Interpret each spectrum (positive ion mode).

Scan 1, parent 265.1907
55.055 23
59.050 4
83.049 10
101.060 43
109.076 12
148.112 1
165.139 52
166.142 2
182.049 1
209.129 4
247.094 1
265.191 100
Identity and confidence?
Best ion formula, uncertain: C15H25N2O2+. tR 3.0 min.
Peak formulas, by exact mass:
55.055 = C4H7+
59.050 = C3H7O+
83.049 = C5H7O+
101.060 = C5H9O2+
109.076 = C6H9N2+
165.139 = C10H17N2+
209.129 = C11H17N2O2+
265.191 = C15H25N2O2+ (precursor)

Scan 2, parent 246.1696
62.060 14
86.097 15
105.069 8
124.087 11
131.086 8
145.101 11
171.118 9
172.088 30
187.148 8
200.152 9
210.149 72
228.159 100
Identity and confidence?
Ion formula C12H24NO4+; adduct and structure open. tR 3.1 min.
Peak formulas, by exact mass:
62.060 = C2H8NO+
86.097 = C5H12N+
105.069 = C8H9+
131.086 = C10H11+
145.101 = C11H13+
210.149 = C12H20NO2+
228.159 = C12H22NO3+

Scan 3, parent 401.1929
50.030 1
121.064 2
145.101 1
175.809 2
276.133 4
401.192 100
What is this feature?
Ion formula C21H30NaO6+; adduct and structure open. tR 3.2 min.
Peak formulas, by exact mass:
121.064 = C8H9O+
145.101 = C11H13+
276.133 = C14H21NaO4+•
401.192 = C21H30NaO6+ (precursor)

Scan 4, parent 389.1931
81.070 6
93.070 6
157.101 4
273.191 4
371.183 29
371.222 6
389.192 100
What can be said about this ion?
Ion formula C20H30NaO6+; adduct and structure open. tR 3.5 min.
Structure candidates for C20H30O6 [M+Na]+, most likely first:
CCCCCC(O)C=CC1C(O)CC2OC(=CCCCC(=O)O)C(=O)C21 (17%)
something else (83%)
Peak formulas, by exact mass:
81.070 = C6H9+
93.070 = C7H9+
157.101 = C12H13+
371.183 = C20H28NaO5+
389.192 = C20H30NaO6+ (precursor)

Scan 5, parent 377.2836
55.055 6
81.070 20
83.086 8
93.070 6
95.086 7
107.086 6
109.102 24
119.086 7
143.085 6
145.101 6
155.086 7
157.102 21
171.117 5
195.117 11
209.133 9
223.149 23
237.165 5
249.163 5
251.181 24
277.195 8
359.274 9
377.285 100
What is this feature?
Ion formula C27H37O+; adduct and structure open. Likely class: Steroids and steroid derivatives. tR 3.4 min.
Peak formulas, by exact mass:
55.055 = C4H7+
81.070 = C6H9+
83.086 = C6H11+
93.070 = C7H9+
95.086 = C7H11+
107.086 = C8H11+
109.102 = C8H13+
119.086 = C9H11+
143.085 = C11H11+
145.101 = C11H13+
155.086 = C12H11+
157.102 = C12H13+
171.117 = C13H15+
195.117 = C15H15+
209.133 = C16H17+
223.149 = C17H19+
237.165 = C18H21+
249.163 = C19H21+
251.181 = C19H23+
277.195 = C21H25+
359.274 = C27H35+
377.285 = C27H37O+ (precursor)

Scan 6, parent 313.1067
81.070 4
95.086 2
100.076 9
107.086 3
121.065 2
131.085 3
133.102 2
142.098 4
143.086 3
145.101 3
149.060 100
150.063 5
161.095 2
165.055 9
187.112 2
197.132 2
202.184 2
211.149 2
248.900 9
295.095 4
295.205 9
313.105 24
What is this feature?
Ion formula C18H17O5+; adduct and structure open. tR 3.0 min.
Peak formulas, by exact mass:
81.070 = C6H9+
149.060 = C9H9O2+
165.055 = C9H9O3+
313.105 = C18H17O5+ (precursor)

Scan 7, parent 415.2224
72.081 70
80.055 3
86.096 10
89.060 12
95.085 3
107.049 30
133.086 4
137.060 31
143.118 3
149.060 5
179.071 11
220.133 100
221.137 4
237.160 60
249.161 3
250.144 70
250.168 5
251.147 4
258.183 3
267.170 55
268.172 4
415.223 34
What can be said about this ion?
C23H31N2O5+; most likely C23H30N2O5 as [M+H]+. No structure assigned. Likely class: Phenols. tR 3.3 min.
Structure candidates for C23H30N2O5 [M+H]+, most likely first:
COc1cc(CCC(=O)NCCCCNC(=O)CCc2ccc(O)cc2)ccc1O (in silico) (21%)
something else (79%)
Peak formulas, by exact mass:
72.081 = C4H10N+
86.096 = C5H12N+
107.049 = C7H7O+
137.060 = C8H9O2+
149.060 = C9H9O2+
179.071 = C10H11O3+
220.133 = C13H18NO2+
237.160 = C13H21N2O2+
250.144 = C14H20NO3+
267.170 = C14H23N2O3+
415.223 = C23H31N2O5+ (precursor)

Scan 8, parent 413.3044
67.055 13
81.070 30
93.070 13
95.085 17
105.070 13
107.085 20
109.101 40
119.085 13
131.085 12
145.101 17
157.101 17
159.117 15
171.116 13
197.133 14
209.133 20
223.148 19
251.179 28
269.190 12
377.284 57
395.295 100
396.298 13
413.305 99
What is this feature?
Level 3: related to the [M+H-2H2O]+ ion of 5beta-Bufol, CC(CCCC(C)(O)CO)C1CCC2C3C(O)CC4CC(O)CCC4(C)C3CC(O)C12C, with -H4 (-4.0313 Da). Ion formula C27H41O3+. The scaffold is a hypothesis. tR 3.4 min.
Peak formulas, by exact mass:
95.085 = C7H11+
105.070 = C8H9+
107.085 = C8H11+
109.101 = C8H13+
119.085 = C9H11+
131.085 = C10H11+
145.101 = C11H13+
157.101 = C12H13+
159.117 = C12H15+
171.116 = C13H15+
197.133 = C15H17+
209.133 = C16H17+
223.148 = C17H19+
251.179 = C19H23+
269.190 = C19H25O+
377.284 = C27H37O+
395.295 = C27H39O2+
413.305 = C27H41O3+ (precursor)

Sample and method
Species: Rattus norvegicus
Mass spectrometer: Q Exactive
Preparation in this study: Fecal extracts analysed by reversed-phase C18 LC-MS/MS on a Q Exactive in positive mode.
Sample: material: feces; treatment: control diet; setting: chronic disruption of rhythms
Title: ONR Primary - Rat - fecal
Tags: ONR, Stool, metabolomics, sleep, GNPS
